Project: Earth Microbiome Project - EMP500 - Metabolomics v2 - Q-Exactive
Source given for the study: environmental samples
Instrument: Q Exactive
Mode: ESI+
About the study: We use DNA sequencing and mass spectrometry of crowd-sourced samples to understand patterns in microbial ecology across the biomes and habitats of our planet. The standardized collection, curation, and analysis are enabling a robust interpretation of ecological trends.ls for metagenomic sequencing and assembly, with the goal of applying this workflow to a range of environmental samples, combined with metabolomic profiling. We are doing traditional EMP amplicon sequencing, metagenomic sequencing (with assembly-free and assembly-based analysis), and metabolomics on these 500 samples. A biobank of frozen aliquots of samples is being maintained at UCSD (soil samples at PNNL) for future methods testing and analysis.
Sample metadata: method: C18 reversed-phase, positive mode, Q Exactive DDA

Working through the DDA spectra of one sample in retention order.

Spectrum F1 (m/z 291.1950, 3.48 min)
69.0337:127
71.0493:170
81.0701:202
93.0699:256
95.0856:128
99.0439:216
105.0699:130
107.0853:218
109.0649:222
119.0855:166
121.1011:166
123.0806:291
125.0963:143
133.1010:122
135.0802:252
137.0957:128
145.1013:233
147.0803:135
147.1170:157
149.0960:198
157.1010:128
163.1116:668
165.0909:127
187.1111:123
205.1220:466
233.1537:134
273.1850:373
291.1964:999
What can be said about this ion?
Composition C18H27O3+; not identified further. Confidence 1.00.
Peak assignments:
m/z 291.1964 C18H27O3+ precursor
m/z 273.1850 C18H25O2+ loss of H2O
m/z 233.1537 C15H21O2+ loss of C3H6O
m/z 205.1220 C13H17O2+ loss of C5H10O
m/z 187.1111 C13H15O+
m/z 165.0909 C10H13O2+
m/z 163.1116 C11H15O+
m/z 157.1010 C12H13+
m/z 149.0960 C10H13O+
m/z 147.1170 C11H15+
m/z 147.0803 C10H11O+
m/z 145.1013 C11H13+
m/z 137.0957 C9H13O+
m/z 135.0802 C9H11O+
m/z 133.1010 C10H13+
m/z 125.0963 C8H13O+
m/z 123.0806 C8H11O+
m/z 121.1011 C9H13+
m/z 119.0855 C9H11+
m/z 109.0649 C7H9O+
m/z 107.0853 C8H11+
m/z 105.0699 C8H9+
m/z 99.0439 C5H7O2+
m/z 95.0856 C7H11+
m/z 93.0699 C7H9+
m/z 81.0701 C6H9+
m/z 71.0493 C4H7O+
m/z 69.0337 C4H5O+

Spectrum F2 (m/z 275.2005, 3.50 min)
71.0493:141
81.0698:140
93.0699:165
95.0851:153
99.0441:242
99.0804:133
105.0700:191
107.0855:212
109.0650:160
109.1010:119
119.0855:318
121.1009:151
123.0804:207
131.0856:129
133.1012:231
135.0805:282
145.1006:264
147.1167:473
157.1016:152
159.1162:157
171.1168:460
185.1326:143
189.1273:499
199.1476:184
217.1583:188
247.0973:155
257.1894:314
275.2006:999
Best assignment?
Composition C18H27O2+; not identified further. Confidence 1.00.
Peak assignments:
m/z 275.2006 C18H27O2+ precursor
m/z 257.1894 C18H25O+ loss of H2O
m/z 217.1583 C15H21O+ loss of C3H6O
m/z 199.1476 C15H19+ loss of C3H8O2
m/z 189.1273 C13H17O+ loss of C5H10O
m/z 185.1326 C14H17+ loss of C4H10O2
m/z 171.1168 C13H15+
m/z 159.1162 C12H15+
m/z 157.1016 C12H13+
m/z 147.1167 C11H15+
m/z 145.1006 C11H13+
m/z 135.0805 C9H11O+
m/z 133.1012 C10H13+
m/z 131.0856 C10H11+
m/z 123.0804 C8H11O+
m/z 121.1009 C9H13+
m/z 119.0855 C9H11+
m/z 109.1010 C8H13+
m/z 109.0650 C7H9O+
m/z 107.0855 C8H11+
m/z 105.0700 C8H9+
m/z 99.0804 C6H11O+
m/z 99.0441 C5H7O2+
m/z 95.0851 C7H11+
m/z 93.0699 C7H9+
m/z 81.0698 C6H9+
m/z 71.0493 C4H7O+

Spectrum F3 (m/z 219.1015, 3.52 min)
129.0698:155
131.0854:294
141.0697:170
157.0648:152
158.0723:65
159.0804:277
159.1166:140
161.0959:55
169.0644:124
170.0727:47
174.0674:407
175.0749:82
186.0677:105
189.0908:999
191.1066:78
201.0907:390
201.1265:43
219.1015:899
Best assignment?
Composition C13H15O3+; not identified further. Confidence 1.00.
Peak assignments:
m/z 219.1015 C13H15O3+ precursor
m/z 201.0907 C13H13O2+ loss of H2O
m/z 191.1066 C12H15O2+ loss of CO
m/z 189.0908 C12H13O2+ loss of CH2O
m/z 186.0677 C12H10O2+•
m/z 175.0749 C11H11O2+ loss of C2H4O
m/z 174.0674 C11H10O2+•
m/z 169.0644 C12H9O+ loss of CH6O2
m/z 161.0959 C11H13O+ loss of C2H2O2
m/z 159.0804 C11H11O+ loss of C2H4O2
m/z 157.0648 C11H9O+ loss of C2H6O2
m/z 141.0697 C11H9+ loss of C2H6O3
m/z 131.0854 C10H11+ loss of C3H4O3
m/z 129.0698 C10H9+ loss of C3H6O3

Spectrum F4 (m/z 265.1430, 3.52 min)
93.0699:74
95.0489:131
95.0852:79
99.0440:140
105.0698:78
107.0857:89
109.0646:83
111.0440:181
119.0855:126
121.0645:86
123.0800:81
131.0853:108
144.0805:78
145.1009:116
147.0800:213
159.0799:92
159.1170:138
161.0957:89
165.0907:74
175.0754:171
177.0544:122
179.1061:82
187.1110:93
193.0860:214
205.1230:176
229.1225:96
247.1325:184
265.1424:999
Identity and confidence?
Composition C15H21O4+; not identified further. Confidence 1.00.
Peak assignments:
m/z 265.1424 C15H21O4+ precursor
m/z 247.1325 C15H19O3+ loss of H2O
m/z 229.1225 C15H17O2+ loss of 2 H2O
m/z 205.1230 C13H17O2+ loss of C2H4O2
m/z 193.0860 C11H13O3+ loss of C4H8O
m/z 187.1110 C13H15O+ loss of C2H6O3
m/z 179.1061 C11H15O2+ loss of C4H6O2
m/z 177.0544 C10H9O3+ loss of C5H12O
m/z 175.0754 C11H11O2+ loss of C4H10O2
m/z 165.0907 C10H13O2+
m/z 161.0957 C11H13O+
m/z 159.1170 C12H15+
m/z 159.0799 C11H11O+
m/z 147.0800 C10H11O+
m/z 145.1009 C11H13+
m/z 131.0853 C10H11+
m/z 123.0800 C8H11O+
m/z 121.0645 C8H9O+
m/z 119.0855 C9H11+
m/z 111.0440 C6H7O2+
m/z 109.0646 C7H9O+
m/z 107.0857 C8H11+
m/z 105.0698 C8H9+
m/z 99.0440 C5H7O2+
m/z 95.0852 C7H11+
m/z 95.0489 C6H7O+
m/z 93.0699 C7H9+

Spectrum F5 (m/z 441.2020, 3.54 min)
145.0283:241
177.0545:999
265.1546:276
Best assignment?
Level 2: Diferuloyl putrescine | C24H28N2O6 | [M+H]+ | COc1cc(C=CC(=O)NCCCCNC(=O)C=Cc2ccc(O)c(OC)c2)ccc1O. Class: Benzenoids / Phenols.
Peak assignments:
m/z 265.1546 C14H21N2O3+ (*NCCCCNC(=O)C=Cc1ccc(O)c(OC)c1)
m/z 177.0545 C10H9O3+ feruloyl acylium
m/z 145.0283 C9H5O2+

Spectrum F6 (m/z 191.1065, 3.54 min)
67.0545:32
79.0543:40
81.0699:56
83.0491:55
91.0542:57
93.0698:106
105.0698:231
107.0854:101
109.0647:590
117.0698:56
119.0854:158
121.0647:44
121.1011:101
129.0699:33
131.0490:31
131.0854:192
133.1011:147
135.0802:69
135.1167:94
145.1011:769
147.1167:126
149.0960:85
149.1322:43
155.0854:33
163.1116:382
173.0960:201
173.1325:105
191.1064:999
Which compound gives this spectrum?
Composition C12H15O2+; not identified further. Confidence 1.00.
Peak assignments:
m/z 191.1064 C12H15O2+ precursor
m/z 173.0960 C12H13O+ loss of H2O
m/z 163.1116 C11H15O+ loss of CO
m/z 155.0854 C12H11+ loss of 2 H2O
m/z 149.0960 C10H13O+ loss of C2H2O
m/z 147.1167 C11H15+ loss of CO2
m/z 145.1011 C11H13+ loss of CH2O2
m/z 135.1167 C10H15+ loss of C2O2
m/z 135.0802 C9H11O+ loss of C3H4O
m/z 133.1011 C10H13+ loss of C2H2O2
m/z 131.0854 C10H11+ loss of C2H4O2
m/z 131.0490 C9H7O+ loss of C3H8O
m/z 129.0699 C10H9+ loss of C2H6O2
m/z 121.1011 C9H13+ loss of C3H2O2
m/z 121.0647 C8H9O+ loss of C4H6O
m/z 119.0854 C9H11+ loss of C3H4O2
m/z 117.0698 C9H9+ loss of C3H6O2
m/z 109.0647 C7H9O+ loss of C5H6O
m/z 107.0854 C8H11+ loss of C4H4O2
m/z 105.0698 C8H9+ loss of C4H6O2
m/z 93.0698 C7H9+ loss of C5H6O2
m/z 91.0542 C7H7+
m/z 83.0491 C5H7O+
m/z 81.0699 C6H9+
m/z 79.0543 C6H7+
m/z 67.0545 C5H7+

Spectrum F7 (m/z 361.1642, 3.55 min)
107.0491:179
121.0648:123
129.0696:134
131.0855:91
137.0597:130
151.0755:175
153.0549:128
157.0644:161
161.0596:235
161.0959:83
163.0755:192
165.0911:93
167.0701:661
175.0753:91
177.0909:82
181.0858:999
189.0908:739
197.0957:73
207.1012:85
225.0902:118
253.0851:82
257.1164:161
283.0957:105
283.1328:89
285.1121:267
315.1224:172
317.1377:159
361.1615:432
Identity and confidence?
Composition C20H25O6+; not identified further. Confidence 1.00.
Peak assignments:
m/z 361.1615 C20H25O6+ precursor
m/z 317.1377 C18H21O5+ loss of C2H4O
m/z 315.1224 C18H19O5+ loss of C2H6O
m/z 285.1121 C17H17O4+ loss of C3H8O2
m/z 283.1328 C18H19O3+ loss of C2H6O3
m/z 283.0957 C17H15O4+ loss of C3H10O2
m/z 257.1164 C16H17O3+
m/z 225.0902 C15H13O2+
m/z 207.1012 C12H15O3+
m/z 197.0957 C14H13O+
m/z 189.0908 C12H13O2+
m/z 181.0858 C10H13O3+
m/z 177.0909 C11H13O2+
m/z 175.0753 C11H11O2+
m/z 167.0701 C9H11O3+
m/z 165.0911 C10H13O2+
m/z 163.0755 C10H11O2+
m/z 161.0959 C11H13O+
m/z 161.0596 C10H9O2+
m/z 157.0644 C11H9O+
m/z 153.0549 C8H9O3+
m/z 151.0755 C9H11O2+
m/z 137.0597 C8H9O2+
m/z 131.0855 C10H11+
m/z 129.0696 C10H9+
m/z 121.0648 C8H9O+
m/z 107.0491 C7H7O+

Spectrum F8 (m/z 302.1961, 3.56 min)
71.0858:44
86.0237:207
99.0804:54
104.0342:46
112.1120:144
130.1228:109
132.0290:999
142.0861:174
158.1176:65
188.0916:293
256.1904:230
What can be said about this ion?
Likely formula C15H27NO5 ([M+H]+, ion C15H28NO5+). Class: Carboxylic acids and derivatives. Confidence 0.96.
Peak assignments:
m/z 256.1904 C14H26NO3+ loss of CH2O2
m/z 188.0916 C8H14NO4+
m/z 158.1176 C8H16NO2+
m/z 142.0861 C7H12NO2+
m/z 132.0290 C4H6NO4+
m/z 130.1228 C7H16NO+
m/z 112.1120 C7H14N+
m/z 104.0342 C3H6NO3+
m/z 99.0804 C6H11O+
m/z 86.0237 C3H4NO2+
m/z 71.0858 C5H11+

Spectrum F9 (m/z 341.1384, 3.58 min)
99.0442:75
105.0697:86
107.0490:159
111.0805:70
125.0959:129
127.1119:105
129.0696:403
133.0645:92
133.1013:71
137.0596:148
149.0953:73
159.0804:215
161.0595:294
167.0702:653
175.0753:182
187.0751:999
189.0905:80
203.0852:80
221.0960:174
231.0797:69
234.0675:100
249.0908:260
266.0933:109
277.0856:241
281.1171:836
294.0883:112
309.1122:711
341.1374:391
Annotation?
Composition C20H21O5+; not identified further. Confidence 0.98.
Peak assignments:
m/z 341.1374 C20H21O5+ precursor
m/z 309.1122 C19H17O4+ loss of CH4O
m/z 294.0883 C18H14O4+•
m/z 281.1171 C18H17O3+ loss of C2H4O2
m/z 277.0856 C18H13O3+ loss of C2H8O2
m/z 266.0933 C17H14O3+•
m/z 249.0908 C17H13O2+ loss of C3H8O3
m/z 234.0675 C16H10O2+•
m/z 231.0797 C17H11O+
m/z 221.0960 C16H13O+
m/z 203.0852 C16H11+
m/z 189.0905 C12H13O2+
m/z 187.0751 C12H11O2+
m/z 175.0753 C11H11O2+
m/z 167.0702 C9H11O3+
m/z 161.0595 C10H9O2+
m/z 159.0804 C11H11O+
m/z 149.0953 C10H13O+
m/z 137.0596 C8H9O2+
m/z 133.1013 C10H13+
m/z 133.0645 C9H9O+
m/z 129.0696 C10H9+
m/z 127.1119 C8H15O+
m/z 125.0959 C8H13O+
m/z 111.0805 C7H11O+
m/z 107.0490 C7H7O+
m/z 105.0697 C8H9+
m/z 99.0442 C5H7O2+

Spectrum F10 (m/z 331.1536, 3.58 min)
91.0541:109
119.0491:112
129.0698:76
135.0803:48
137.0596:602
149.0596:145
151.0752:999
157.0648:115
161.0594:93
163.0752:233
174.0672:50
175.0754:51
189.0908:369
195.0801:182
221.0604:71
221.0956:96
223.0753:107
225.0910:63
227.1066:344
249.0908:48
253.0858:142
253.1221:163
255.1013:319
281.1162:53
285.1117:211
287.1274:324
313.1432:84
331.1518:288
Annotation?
Composition C19H23O5+; not identified further. Confidence 1.00.
Peak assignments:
m/z 331.1518 C19H23O5+ precursor
m/z 313.1432 C19H21O4+ loss of H2O
m/z 287.1274 C17H19O4+ loss of C2H4O
m/z 285.1117 C17H17O4+ loss of C2H6O
m/z 281.1162 C18H17O3+ loss of CH6O2
m/z 255.1013 C16H15O3+ loss of C3H8O2
m/z 253.1221 C17H17O2+ loss of C2H6O3
m/z 253.0858 C16H13O3+ loss of C3H10O2
m/z 249.0908 C17H13O2+ loss of C2H10O3
m/z 227.1066 C15H15O2+
m/z 225.0910 C15H13O2+
m/z 221.0956 C16H13O+
m/z 195.0801 C14H11O+
m/z 189.0908 C12H13O2+
m/z 175.0754 C11H11O2+
m/z 163.0752 C10H11O2+
m/z 161.0594 C10H9O2+
m/z 157.0648 C11H9O+
m/z 151.0752 C9H11O2+
m/z 149.0596 C9H9O2+
m/z 137.0596 C8H9O2+
m/z 135.0803 C9H11O+
m/z 129.0698 C10H9+
m/z 119.0491 C8H7O+
m/z 91.0541 C7H7+

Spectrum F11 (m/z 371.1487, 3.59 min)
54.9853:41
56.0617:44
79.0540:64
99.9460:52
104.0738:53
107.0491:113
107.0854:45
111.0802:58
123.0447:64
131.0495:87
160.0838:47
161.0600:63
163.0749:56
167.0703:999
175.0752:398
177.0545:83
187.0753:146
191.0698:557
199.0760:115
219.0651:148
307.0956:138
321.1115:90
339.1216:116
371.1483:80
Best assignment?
Best ion formula, uncertain: C21H23O6+. Confidence 0.81.
Peak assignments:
m/z 371.1483 C21H23O6+ precursor
m/z 339.1216 C20H19O5+ loss of CH4O
m/z 321.1115 C20H17O4+ loss of CH6O2
m/z 307.0956 C19H15O4+ loss of C2H8O2
m/z 219.0651 C12H11O4+
m/z 199.0760 C13H11O2+
m/z 191.0698 C11H11O3+
m/z 187.0753 C12H11O2+
m/z 177.0545 C10H9O3+
m/z 175.0752 C11H11O2+
m/z 167.0703 C9H11O3+
m/z 163.0749 C10H11O2+
m/z 161.0600 C10H9O2+
m/z 131.0495 C9H7O+
m/z 123.0447 C7H7O2+
m/z 111.0802 C7H11O+
m/z 107.0854 C8H11+
m/z 107.0491 C7H7O+
m/z 79.0540 C6H7+

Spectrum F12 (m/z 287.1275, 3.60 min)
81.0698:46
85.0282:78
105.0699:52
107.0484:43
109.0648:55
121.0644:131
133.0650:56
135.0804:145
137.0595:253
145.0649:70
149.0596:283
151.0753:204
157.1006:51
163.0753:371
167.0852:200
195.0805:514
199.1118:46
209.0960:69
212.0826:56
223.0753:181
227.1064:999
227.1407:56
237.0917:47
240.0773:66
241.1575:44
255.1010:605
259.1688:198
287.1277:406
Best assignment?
Composition C17H19O4+; not identified further. Class: Stilbenes. Confidence 1.00.
Peak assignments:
m/z 287.1277 C17H19O4+ precursor
m/z 255.1010 C16H15O3+ loss of CH4O
m/z 237.0917 C16H13O2+ loss of CH6O2
m/z 227.1064 C15H15O2+ loss of C2H4O2
m/z 223.0753 C15H11O2+ loss of C2H8O2
m/z 209.0960 C15H13O+ loss of C2H6O3
m/z 199.1118 C14H15O+ loss of C3H4O3
m/z 195.0805 C14H11O+ loss of C3H8O3
m/z 167.0852 C13H11+
m/z 163.0753 C10H11O2+
m/z 157.1006 C12H13+
m/z 151.0753 C9H11O2+
m/z 149.0596 C9H9O2+
m/z 145.0649 C10H9O+
m/z 137.0595 C8H9O2+
m/z 135.0804 C9H11O+
m/z 133.0650 C9H9O+
m/z 121.0644 C8H9O+
m/z 109.0648 C7H9O+
m/z 107.0484 C7H7O+
m/z 105.0699 C8H9+
m/z 85.0282 C4H5O2+
m/z 81.0698 C6H9+

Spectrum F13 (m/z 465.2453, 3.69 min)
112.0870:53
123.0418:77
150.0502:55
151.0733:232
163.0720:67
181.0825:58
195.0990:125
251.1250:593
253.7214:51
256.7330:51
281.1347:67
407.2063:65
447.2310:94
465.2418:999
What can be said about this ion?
No confident match or formula.

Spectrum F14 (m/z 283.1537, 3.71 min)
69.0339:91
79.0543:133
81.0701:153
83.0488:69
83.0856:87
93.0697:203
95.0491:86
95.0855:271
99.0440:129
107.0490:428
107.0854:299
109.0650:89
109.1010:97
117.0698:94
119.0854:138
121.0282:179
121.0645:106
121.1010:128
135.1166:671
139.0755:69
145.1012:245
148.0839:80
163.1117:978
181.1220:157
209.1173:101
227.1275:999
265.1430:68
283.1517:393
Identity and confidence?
Composition C15H23O5+; not identified further. Confidence 1.00.
Peak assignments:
m/z 283.1517 C15H23O5+ precursor
m/z 265.1430 C15H21O4+ loss of H2O
m/z 227.1275 C12H19O4+ loss of C3H4O
m/z 209.1173 C12H17O3+ loss of C3H6O2
m/z 181.1220 C11H17O2+
m/z 163.1117 C11H15O+
m/z 145.1012 C11H13+
m/z 139.0755 C8H11O2+
m/z 135.1166 C10H15+
m/z 121.1010 C9H13+
m/z 121.0645 C8H9O+
m/z 121.0282 C7H5O2+
m/z 119.0854 C9H11+
m/z 117.0698 C9H9+
m/z 109.1010 C8H13+
m/z 109.0650 C7H9O+
m/z 107.0854 C8H11+
m/z 107.0490 C7H7O+
m/z 99.0440 C5H7O2+
m/z 95.0855 C7H11+
m/z 95.0491 C6H7O+
m/z 93.0697 C7H9+
m/z 83.0856 C6H11+
m/z 83.0488 C5H7O+
m/z 81.0701 C6H9+
m/z 79.0543 C6H7+
m/z 69.0339 C4H5O+

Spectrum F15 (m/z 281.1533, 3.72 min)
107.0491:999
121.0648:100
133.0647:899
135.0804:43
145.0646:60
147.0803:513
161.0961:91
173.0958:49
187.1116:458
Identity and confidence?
Composition C19H21O2+; not identified further. Confidence 0.98.
Peak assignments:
m/z 187.1116 C13H15O+ loss of C6H6O
m/z 173.0958 C12H13O+
m/z 161.0961 C11H13O+
m/z 147.0803 C10H11O+
m/z 145.0646 C10H9O+
m/z 135.0804 C9H11O+
m/z 133.0647 C9H9O+
m/z 121.0648 C8H9O+
m/z 107.0491 C7H7O+

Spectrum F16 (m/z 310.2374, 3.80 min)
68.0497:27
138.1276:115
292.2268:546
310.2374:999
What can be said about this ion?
Composition C18H32NO3+; not identified further. Confidence 0.99.
Peak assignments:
m/z 310.2374 C18H32NO3+ precursor
m/z 292.2268 C18H30NO2+ loss of H2O
m/z 138.1276 C9H16N+
m/z 68.0497 C4H6N+

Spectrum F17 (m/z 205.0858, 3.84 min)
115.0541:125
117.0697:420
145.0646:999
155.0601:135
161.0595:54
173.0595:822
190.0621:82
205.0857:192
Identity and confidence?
Level 3: related to the [M+H-H2O]+ ion of Sinapyl alcohol, COc1cc(C=CCO)cc(OC)c1O, with +C (+12.0000 Da). Ion formula C12H13O3+. The link is tentative.
Peak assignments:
m/z 205.0857 C12H13O3+ precursor
m/z 173.0595 C11H9O2+ loss of CH4O
m/z 161.0595 C10H9O2+ loss of C2H4O
m/z 145.0646 C10H9O+ loss of C2H4O2
m/z 117.0697 C9H9+ loss of C3H4O3
m/z 115.0541 C9H7+ loss of C3H6O3

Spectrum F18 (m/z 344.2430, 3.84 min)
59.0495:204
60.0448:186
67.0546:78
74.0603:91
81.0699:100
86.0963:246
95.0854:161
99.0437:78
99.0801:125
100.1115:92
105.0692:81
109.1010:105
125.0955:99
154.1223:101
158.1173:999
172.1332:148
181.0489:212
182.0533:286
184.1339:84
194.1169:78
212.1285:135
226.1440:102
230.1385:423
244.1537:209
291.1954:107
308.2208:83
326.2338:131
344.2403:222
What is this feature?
Composition C18H34NO5+; not identified further. Confidence 0.92.
Peak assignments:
m/z 344.2403 C18H34NO5+ precursor
m/z 291.1954 C18H27O3+ loss of 2 H2O + NH3
m/z 244.1537 C12H22NO4+
m/z 230.1385 C11H20NO4+
m/z 226.1440 C12H20NO3+
m/z 212.1285 C11H18NO3+
m/z 184.1339 C10H18NO2+
m/z 181.0489 C9H9O4+
m/z 172.1332 C9H18NO2+
m/z 158.1173 C8H16NO2+
m/z 154.1223 C9H16NO+
m/z 125.0955 C8H13O+
m/z 109.1010 C8H13+
m/z 105.0692 C8H9+
m/z 100.1115 C6H14N+
m/z 99.0801 C6H11O+
m/z 99.0437 C5H7O2+
m/z 95.0854 C7H11+
m/z 86.0963 C5H12N+
m/z 81.0699 C6H9+
m/z 74.0603 C3H8NO+
m/z 67.0546 C5H7+
m/z 60.0448 C2H6NO+
m/z 59.0495 C3H7O+

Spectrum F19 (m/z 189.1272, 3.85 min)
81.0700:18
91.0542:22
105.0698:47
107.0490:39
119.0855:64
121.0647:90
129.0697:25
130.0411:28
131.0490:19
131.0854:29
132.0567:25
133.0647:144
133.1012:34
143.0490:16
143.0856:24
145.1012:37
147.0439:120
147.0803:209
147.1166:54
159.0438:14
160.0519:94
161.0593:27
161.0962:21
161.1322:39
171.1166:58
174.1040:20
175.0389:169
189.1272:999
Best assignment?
Composition C13H17O+; not identified further. Confidence 0.99.
Peak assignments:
m/z 189.1272 C13H17O+ precursor
m/z 171.1166 C13H15+ loss of H2O
m/z 161.1322 C12H17+ loss of CO
m/z 161.0962 C11H13O+ loss of C2H4
m/z 147.1166 C11H15+ loss of C2H2O
m/z 147.0803 C10H11O+ loss of C3H6
m/z 145.1012 C11H13+ loss of C2H4O
m/z 143.0856 C11H11+ loss of C2H6O
m/z 133.1012 C10H13+ loss of C3H4O
m/z 133.0647 C9H9O+ loss of C4H8
m/z 132.0567 C9H8O+•
m/z 131.0854 C10H11+ loss of C3H6O
m/z 131.0490 C9H7O+ loss of C4H10
m/z 129.0697 C10H9+ loss of C3H8O
m/z 121.0647 C8H9O+ loss of C5H8
m/z 119.0855 C9H11+ loss of C4H6O
m/z 107.0490 C7H7O+ loss of C6H10
m/z 105.0698 C8H9+ loss of C5H8O
m/z 91.0542 C7H7+ loss of C6H10O
m/z 81.0700 C6H9+

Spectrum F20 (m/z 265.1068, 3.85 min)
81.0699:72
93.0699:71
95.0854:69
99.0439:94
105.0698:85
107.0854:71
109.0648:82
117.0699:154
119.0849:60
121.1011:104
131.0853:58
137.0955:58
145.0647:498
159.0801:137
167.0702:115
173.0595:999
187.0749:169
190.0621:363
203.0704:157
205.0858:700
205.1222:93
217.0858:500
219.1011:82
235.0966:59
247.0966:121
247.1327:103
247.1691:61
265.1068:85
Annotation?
Composition C14H17O5+; not identified further. Confidence 1.00.
Peak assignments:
m/z 265.1068 C14H17O5+ precursor
m/z 247.0966 C14H15O4+ loss of H2O
m/z 235.0966 C13H15O4+ loss of CH2O
m/z 219.1011 C13H15O3+ loss of CH2O2
m/z 217.0858 C13H13O3+ loss of CH4O2
m/z 205.0858 C12H13O3+ loss of C2H4O2
m/z 203.0704 C12H11O3+ loss of C2H6O2
m/z 190.0621 C11H10O3+•
m/z 187.0749 C12H11O2+ loss of C2H6O3
m/z 173.0595 C11H9O2+ loss of C3H8O3
m/z 167.0702 C9H11O3+ loss of C5H6O2
m/z 159.0801 C11H11O+
m/z 145.0647 C10H9O+
m/z 137.0955 C9H13O+
m/z 131.0853 C10H11+
m/z 121.1011 C9H13+
m/z 119.0849 C9H11+
m/z 117.0699 C9H9+
m/z 109.0648 C7H9O+
m/z 107.0854 C8H11+
m/z 105.0698 C8H9+
m/z 99.0439 C5H7O2+
m/z 95.0854 C7H11+
m/z 93.0699 C7H9+
m/z 81.0699 C6H9+

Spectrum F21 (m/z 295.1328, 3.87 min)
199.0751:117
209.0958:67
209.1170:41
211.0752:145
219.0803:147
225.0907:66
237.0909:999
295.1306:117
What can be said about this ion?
Composition C19H19O3+; not identified further. Confidence 1.00.
Peak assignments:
m/z 295.1306 C19H19O3+ precursor
m/z 237.0909 C16H13O2+ loss of C3H6O
m/z 225.0907 C15H13O2+ loss of C4H6O
m/z 219.0803 C16H11O+ loss of C3H8O2
m/z 211.0752 C14H11O2+ loss of C5H8O
m/z 209.0958 C15H13O+ loss of C4H6O2
m/z 199.0751 C13H11O2+ loss of C6H8O

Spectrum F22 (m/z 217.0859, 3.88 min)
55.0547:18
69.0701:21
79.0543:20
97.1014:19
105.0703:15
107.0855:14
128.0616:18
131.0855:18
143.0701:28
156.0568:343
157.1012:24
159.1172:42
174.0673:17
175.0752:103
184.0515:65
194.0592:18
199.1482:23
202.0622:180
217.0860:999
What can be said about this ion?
Composition C13H13O3+; not identified further. Confidence 1.00.
Peak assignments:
m/z 217.0860 C13H13O3+ precursor
m/z 202.0622 C12H10O3+•
m/z 184.0515 C12H8O2+•
m/z 175.0752 C11H11O2+ loss of C2H2O
m/z 156.0568 C11H8O+•
m/z 131.0855 C10H11+ loss of C3H2O3
m/z 105.0703 C8H9+
m/z 79.0543 C6H7+
m/z 69.0701 C5H9+
m/z 55.0547 C4H7+
